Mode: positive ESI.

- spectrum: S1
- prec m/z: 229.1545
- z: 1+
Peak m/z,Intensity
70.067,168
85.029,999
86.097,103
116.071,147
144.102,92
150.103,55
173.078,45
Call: Composition C11H21N2O3+; not identified further. It comes off at 0.8 min.
Peak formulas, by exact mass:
- 85.029 = C4H5O2+
- 86.097 = C5H12N+
- 116.071 = C5H10NO2+
- 144.102 = C7H14NO2+ (loss of C4H7NO)

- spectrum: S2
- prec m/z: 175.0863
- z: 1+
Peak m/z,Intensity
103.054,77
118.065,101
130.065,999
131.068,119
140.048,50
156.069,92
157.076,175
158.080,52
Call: Composition C10H11N2O+; not identified further. It comes off at 0.8 min.
Peak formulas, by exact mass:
- 103.054 = C8H7+ (loss of C2H4N2O)
- 118.065 = C8H8N+ (loss of C2H3NO)
- 130.065 = C9H8N+ (loss of CH3NO)
- 157.076 = C10H9N2+ (loss of H2O)

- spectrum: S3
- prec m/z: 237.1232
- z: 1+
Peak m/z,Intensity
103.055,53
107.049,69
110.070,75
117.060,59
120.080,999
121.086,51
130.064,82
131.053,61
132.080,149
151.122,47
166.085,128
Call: Likely formula C12H16N2O3 ([M+H]+, ion C12H17N2O3+). It comes off at 0.9 min.
Possible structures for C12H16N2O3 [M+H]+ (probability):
- 2-(ethylcarbamoylamino)-3-phenylpropanoic acid, CCNC(=O)NC(Cc1ccccc1)C(=O)O (0.14)
- Ala-phe, CC(N)C(=O)NC(Cc1ccccc1)C(=O)O (0.11)
- beta-Ala-Phe, NCCC(=O)NC(Cc1ccccc1)C(=O)O (0.05)
- none of these (0.70)
Peak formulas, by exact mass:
- 103.055 = C8H7+
- 107.049 = C7H7O+
- 120.080 = C8H10N+
- 151.122 = C9H15N2+ (loss of C3H2O3)

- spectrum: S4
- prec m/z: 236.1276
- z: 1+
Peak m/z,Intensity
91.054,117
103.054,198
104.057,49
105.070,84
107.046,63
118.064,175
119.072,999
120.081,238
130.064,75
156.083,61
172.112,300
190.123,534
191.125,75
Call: Likely formula C13H17NO3 ([M+H]+, ion C13H18NO3+). It comes off at 1.0 min.
Possible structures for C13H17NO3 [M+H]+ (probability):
- CC(=O)C(C)NC(Cc1ccccc1)C(=O)O (in silico) (0.19)
- none of these (0.81)
Peak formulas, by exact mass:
- 91.054 = C7H7+
- 103.054 = C8H7+
- 105.070 = C8H9+
- 119.072 = C8H9N+•
- 120.081 = C8H10N+
- 130.064 = C9H8N+
- 172.112 = C12H14N+ (loss of CH2O2 + H2O)
- 190.123 = C12H16NO+ (loss of CH2O2)

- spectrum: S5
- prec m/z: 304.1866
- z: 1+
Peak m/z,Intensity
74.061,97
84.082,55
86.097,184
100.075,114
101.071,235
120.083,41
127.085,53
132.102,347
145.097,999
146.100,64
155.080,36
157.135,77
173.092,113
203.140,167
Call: Likely formula C13H25N3O5 ([M+H]+, ion C13H26N3O5+). It comes off at 1.1 min.
Possible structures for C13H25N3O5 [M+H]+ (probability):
- Thr-Ala-Leu, CC(C)CC(NC(=O)C(C)NC(=O)C(N)C(C)O)C(=O)O (0.10)
- Thr-Ala-Ile, CCC(C)C(NC(=O)C(C)NC(=O)C(N)C(C)O)C(=O)O (0.10)
- none of these (0.80)
Peak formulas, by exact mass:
- 74.061 = C3H8NO+
- 86.097 = C5H12N+
- 100.075 = C5H10NO+
- 101.071 = C4H9N2O+
- 132.102 = C6H14NO2+
- 145.097 = C6H13N2O2+
- 173.092 = C7H13N2O3+
- 203.140 = C9H19N2O3+

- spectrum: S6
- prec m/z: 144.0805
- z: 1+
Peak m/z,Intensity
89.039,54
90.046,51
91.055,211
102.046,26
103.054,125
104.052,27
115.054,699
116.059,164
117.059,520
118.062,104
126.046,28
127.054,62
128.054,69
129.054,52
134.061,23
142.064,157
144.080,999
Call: Composition C10H10N+; not identified further. It comes off at 1.2 min.
Peak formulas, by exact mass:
- 89.039 = C7H5+ (loss of C3H5N)
- 91.055 = C7H7+ (loss of C3H3N)
- 103.054 = C8H7+ (loss of C2H3N)
- 115.054 = C9H7+ (loss of CH3N)
- 127.054 = C10H7+ (loss of NH3)
- 144.080 = precursor

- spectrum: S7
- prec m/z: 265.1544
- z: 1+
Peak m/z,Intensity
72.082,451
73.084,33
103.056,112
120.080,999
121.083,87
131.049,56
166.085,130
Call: [M+H]+, C14H20N2O3, CC(C)C(N)C(O)=NC(Cc1ccccc1)C(=O)O, Valylphenylalanine [level 2]. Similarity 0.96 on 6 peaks. It comes off at 2.1 min.
Peak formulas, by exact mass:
- 120.080 = C8H10N+ phenylalanine immonium
- 131.049 = C9H7O+

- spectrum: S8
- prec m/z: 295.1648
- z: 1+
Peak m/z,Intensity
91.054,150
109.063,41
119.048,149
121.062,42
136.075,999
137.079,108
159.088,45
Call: Putatively H-Tyr-Leu-OH (C15H22N2O4, [M+H]+): CC(C)CC(NC(=O)C(N)Cc1ccc(O)cc1)C(=O)O The spectrum does not separate it from H-Tyr-Ile-OH (CCC(C)C(NC(=O)C(N)Cc1ccc(O)cc1)C(=O)O). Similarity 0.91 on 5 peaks. It comes off at 2.1 min.
Peak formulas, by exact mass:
- 91.054 = C7H7+
- 136.075 = C8H10NO+

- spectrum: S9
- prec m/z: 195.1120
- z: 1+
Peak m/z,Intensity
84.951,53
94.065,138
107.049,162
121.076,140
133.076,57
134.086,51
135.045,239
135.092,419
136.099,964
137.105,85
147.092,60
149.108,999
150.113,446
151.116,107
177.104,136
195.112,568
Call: Likely formula C10H14N2O2 ([M+H]+, ion C10H15N2O2+). It comes off at 2.5 min.
Peak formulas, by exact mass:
- 94.065 = C6H8N+
- 107.049 = C7H7O+ (loss of C3H8N2O)
- 121.076 = C7H9N2+ (loss of C3H6O2)
- 133.076 = C8H9N2+ (loss of C2H6O2)
- 135.045 = C8H7O2+ (loss of C2H8N2)
- 135.092 = C8H11N2+ (loss of C2H4O2)
- 136.099 = C8H12N2+•
- 147.092 = C9H11N2+ (loss of CH4O2)
- 149.108 = C9H13N2+ (loss of CH2O2)
- 195.112 = precursor

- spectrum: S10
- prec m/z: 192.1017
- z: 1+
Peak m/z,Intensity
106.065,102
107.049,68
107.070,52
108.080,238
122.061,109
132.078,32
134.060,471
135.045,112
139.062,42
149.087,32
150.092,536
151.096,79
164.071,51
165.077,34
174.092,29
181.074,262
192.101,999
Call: Composition C11H14NO2+; not identified further. It comes off at 2.7 min.
Peak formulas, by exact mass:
- 106.065 = C7H8N+ (loss of C4H6O2)
- 107.049 = C7H7O+ (loss of C4H7NO)
- 108.080 = C7H10N+ (loss of C4H4O2)
- 122.061 = C7H8NO+ (loss of C4H6O)
- 134.060 = C8H8NO+ (loss of C3H6O)
- 150.092 = C9H12NO+ (loss of C2H2O)
- 164.071 = C9H10NO2+ (loss of C2H4)
- 174.092 = C11H12NO+ (loss of H2O)
- 192.101 = precursor

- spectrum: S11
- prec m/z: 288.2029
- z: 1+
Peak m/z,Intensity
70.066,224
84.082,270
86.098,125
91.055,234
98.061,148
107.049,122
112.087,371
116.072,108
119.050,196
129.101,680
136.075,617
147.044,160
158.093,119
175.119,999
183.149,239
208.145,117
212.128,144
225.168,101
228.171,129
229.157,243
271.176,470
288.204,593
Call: Composition C12H26N5O3+; not identified further. It comes off at 3.1 min.
Peak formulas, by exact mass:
- 70.066 = C4H8N+
- 84.082 = C5H10N+
- 91.055 = C7H7+
- 98.061 = C5H8NO+
- 107.049 = C7H7O+
- 112.087 = C5H10N3+
- 119.050 = C8H7O+
- 136.075 = C8H10NO+
- 147.044 = C9H7O2+
- 158.093 = C6H12N3O2+
- 175.119 = C6H15N4O2+
- 183.149 = C10H19N2O+
- 208.145 = C11H18N3O+ (loss of CH8N2O2)
- 228.171 = C11H22N3O2+ (loss of CH4N2O)
- 271.176 = C12H23N4O3+ (loss of NH3)
- 288.204 = precursor

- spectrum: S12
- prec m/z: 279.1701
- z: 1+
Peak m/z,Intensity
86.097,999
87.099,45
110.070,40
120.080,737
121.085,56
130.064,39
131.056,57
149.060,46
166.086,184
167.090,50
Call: [M+H]+ of C15H22N2O3. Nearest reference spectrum H-Leu-Phe-OH, C(C)(C)CC(N)C(=O)NC(Cc1ccccc1)C(=O)O; the fit is partial, so an isomer is as likely. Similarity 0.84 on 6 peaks. It comes off at 3.3 min.
Peak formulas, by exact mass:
- 86.097 = C5H12N+
- 120.080 = C8H10N+
- 166.086 = C9H12NO2+

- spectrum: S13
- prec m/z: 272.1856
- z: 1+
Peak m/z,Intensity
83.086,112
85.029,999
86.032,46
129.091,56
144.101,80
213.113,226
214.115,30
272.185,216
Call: [M+H]+ of CAR 7:1, C14H25NO4 (rule-based lipid annotation). It comes off at 3.5 min.
Peak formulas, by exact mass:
- 83.086 = C6H11+
- 85.029 = C4H5O2+
- 129.091 = C7H13O2+
- 144.101 = C7H14NO2+
- 213.113 = C11H17O4+ (loss of C3H9N)
- 272.185 = precursor

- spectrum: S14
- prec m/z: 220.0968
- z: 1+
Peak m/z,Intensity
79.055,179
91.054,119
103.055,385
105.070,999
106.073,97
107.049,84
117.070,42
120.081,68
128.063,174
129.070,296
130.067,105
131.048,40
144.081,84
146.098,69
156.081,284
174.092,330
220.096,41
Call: Composition C12H14NO3+; not identified further. It comes off at 3.6 min.
Peak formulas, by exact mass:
- 79.055 = C6H7+
- 91.054 = C7H7+
- 103.055 = C8H7+
- 105.070 = C8H9+
- 107.049 = C7H7O+
- 117.070 = C9H9+
- 120.081 = C8H10N+
- 128.063 = C10H8+•
- 129.070 = C10H9+ (loss of C2H5NO3)
- 144.081 = C10H10N+ (loss of C2H4O3)
- 156.081 = C11H10N+ (loss of CH2O2 + H2O)
- 174.092 = C11H12NO+ (loss of CH2O2)
- 220.096 = precursor

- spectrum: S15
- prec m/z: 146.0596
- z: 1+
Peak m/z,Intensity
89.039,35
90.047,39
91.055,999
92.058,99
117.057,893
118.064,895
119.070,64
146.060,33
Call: Composition C9H8NO+; not identified further. It comes off at 3.6 min.
Peak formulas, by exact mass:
- 91.055 = C7H7+ (loss of C2HNO)
- 117.057 = C8H7N+•
- 118.064 = C8H8N+ (loss of CO)
- 146.060 = precursor

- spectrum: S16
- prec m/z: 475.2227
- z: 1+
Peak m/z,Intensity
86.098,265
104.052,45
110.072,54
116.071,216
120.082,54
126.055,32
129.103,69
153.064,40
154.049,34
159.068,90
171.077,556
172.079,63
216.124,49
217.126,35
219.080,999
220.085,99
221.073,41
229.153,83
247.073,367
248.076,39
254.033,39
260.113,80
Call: Composition C20H35N4O7S+; not identified further. It comes off at 3.6 min.
Peak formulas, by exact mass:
- 104.052 = C4H10NS+
- 110.072 = C5H8N3+
- 116.071 = C5H10NO2+
- 120.082 = C8H10N+
- 129.103 = C6H13N2O+
- 171.077 = C7H11N2O3+
- 216.124 = C10H18NO4+
- 247.073 = C15H9N3O+•
- 260.113 = C11H18NO6+

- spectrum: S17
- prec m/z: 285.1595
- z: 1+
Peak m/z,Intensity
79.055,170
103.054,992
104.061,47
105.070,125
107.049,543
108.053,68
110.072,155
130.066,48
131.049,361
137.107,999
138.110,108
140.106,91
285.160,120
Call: Composition C17H21N2O2+; not identified further. It comes off at 3.7 min.
Peak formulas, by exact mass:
- 103.054 = C8H7+
- 105.070 = C8H9+
- 107.049 = C7H7O+
- 130.066 = C9H8N+
- 131.049 = C9H7O+
- 137.107 = C8H13N2+
- 285.160 = precursor

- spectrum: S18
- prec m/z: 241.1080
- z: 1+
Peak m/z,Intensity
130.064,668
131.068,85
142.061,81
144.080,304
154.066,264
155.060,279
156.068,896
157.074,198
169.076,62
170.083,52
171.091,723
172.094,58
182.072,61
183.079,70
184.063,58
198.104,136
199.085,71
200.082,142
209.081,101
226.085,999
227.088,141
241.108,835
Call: Likely formula C13H12N4O ([M+H]+, ion C13H13N4O+). It comes off at 3.7 min.
Possible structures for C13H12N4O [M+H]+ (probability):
- CN1C(=N)NC(=O)C1=Cc1c[nH]c2ccccc12 (0.43)
- CN1C(=N)N=C(Cc2c[nH]c3ccccc23)C1=O (0.33)
- none of these (0.24)
Peak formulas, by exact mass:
- 130.064 = C9H8N+
- 154.066 = C11H8N+ (loss of C2H5N3O)
- 155.060 = C10H7N2+ (loss of C3H6N2O)
- 156.068 = C10H8N2+•
- 169.076 = C11H9N2+ (loss of C2H4N2O)
- 171.091 = C11H11N2+ (loss of C2H2N2O)
- 182.072 = C11H8N3+ (loss of C2H5NO)
- 200.082 = C11H10N3O+ (loss of C2H3N)
- 209.081 = C12H9N4+ (loss of CH4O)
- 226.085 = C12H10N4O+•
- 241.108 = precursor

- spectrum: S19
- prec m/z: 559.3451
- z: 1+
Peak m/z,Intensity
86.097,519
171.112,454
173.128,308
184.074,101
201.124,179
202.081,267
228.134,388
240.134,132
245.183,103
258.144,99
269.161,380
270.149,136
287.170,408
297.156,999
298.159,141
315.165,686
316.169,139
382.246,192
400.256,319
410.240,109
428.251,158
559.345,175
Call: Likely formula C25H46N6O8 ([M+H]+, ion C25H47N6O8+). Likely class: Carboxylic acids and derivatives. It comes off at 3.9 min.
Peak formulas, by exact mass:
- 86.097 = C5H12N+
- 171.112 = C8H15N2O2+
- 173.128 = C8H17N2O2+
- 201.124 = C9H17N2O3+
- 228.134 = C10H18N3O3+
- 240.134 = C11H18N3O3+
- 270.149 = C17H20NO2+
- 315.165 = C13H23N4O5+
- 400.256 = C18H34N5O5+
- 410.240 = C19H32N5O5+
- 428.251 = C19H34N5O6+
- 559.345 = precursor

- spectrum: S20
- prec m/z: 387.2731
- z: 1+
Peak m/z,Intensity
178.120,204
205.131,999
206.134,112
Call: Composition C20H36N4NaO2+; not identified further. It comes off at 4.1 min.
Peak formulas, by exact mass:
- 178.120 = C9H17NNaO+
- 205.131 = C10H18N2NaO+

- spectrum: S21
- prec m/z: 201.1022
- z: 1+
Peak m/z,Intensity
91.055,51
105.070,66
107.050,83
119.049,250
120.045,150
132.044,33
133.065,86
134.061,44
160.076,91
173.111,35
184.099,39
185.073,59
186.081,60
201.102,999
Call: Ion formula probably C12H13N2O+. It comes off at 4.4 min.
Peak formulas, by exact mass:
- 91.055 = C7H7+
- 105.070 = C8H9+ (loss of C4H4N2O)
- 119.049 = C8H7O+ (loss of C4H6N2)
- 120.045 = C7H6NO+ (loss of C5H7N)
- 132.044 = C8H6NO+ (loss of C4H7N)
- 133.065 = C9H9O+ (loss of C3H4N2)
- 134.061 = C8H8NO+ (loss of C4H5N)
- 160.076 = C10H10NO+ (loss of C2H3N)
- 184.099 = C12H12N2+•
- 201.102 = precursor

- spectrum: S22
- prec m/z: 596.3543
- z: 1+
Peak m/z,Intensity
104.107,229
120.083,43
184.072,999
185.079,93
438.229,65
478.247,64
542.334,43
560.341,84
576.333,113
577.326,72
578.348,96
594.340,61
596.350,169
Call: Likely formula C28H54NO10P ([M+H]+, ion C28H55NO10P+). It comes off at 4.9 min.
Possible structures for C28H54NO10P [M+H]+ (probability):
- CCCCCC(O)C=CC1C(O)CC(O)C1CCCCCCC(=O)OC(CO)COP(=O)([O-])OCC[N+](C)(C)C (in silico) (0.16)
- none of these (0.84)
Peak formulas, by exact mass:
- 104.107 = C5H14NO+
- 184.072 = C5H15NO4P+
- 578.348 = C28H53NO9P+ (loss of H2O)
- 596.350 = precursor

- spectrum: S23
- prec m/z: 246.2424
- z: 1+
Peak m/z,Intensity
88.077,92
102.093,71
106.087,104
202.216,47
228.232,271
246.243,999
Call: Composition C14H32NO2+; not identified further. It comes off at 5.0 min.
Peak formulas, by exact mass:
- 202.216 = C12H28NO+ (loss of C2H4O)
- 228.232 = C14H30NO+ (loss of H2O)
- 246.243 = precursor

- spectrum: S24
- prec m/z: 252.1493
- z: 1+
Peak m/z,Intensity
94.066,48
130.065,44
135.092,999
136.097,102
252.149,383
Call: Composition C16H18N3+; not identified further. It comes off at 5.1 min.
Peak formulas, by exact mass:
- 94.066 = C6H8N+
- 130.065 = C9H8N+
- 135.092 = C8H11N2+
- 252.149 = precursor

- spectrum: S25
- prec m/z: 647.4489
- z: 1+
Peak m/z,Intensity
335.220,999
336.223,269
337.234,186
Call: Composition C36H64NaO8+; not identified further. It comes off at 6.4 min.
Peak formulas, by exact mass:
- 335.220 = C18H32NaO4+
- 337.234 = C18H34NaO4+

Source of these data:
Source given for the study: food metagenome
Mass spectrometer: maXis
Strain: organic, Sun Fed Ranch
Method: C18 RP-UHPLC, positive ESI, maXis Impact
Extract: ethanol-water (19:1)
Material: ground meat
Data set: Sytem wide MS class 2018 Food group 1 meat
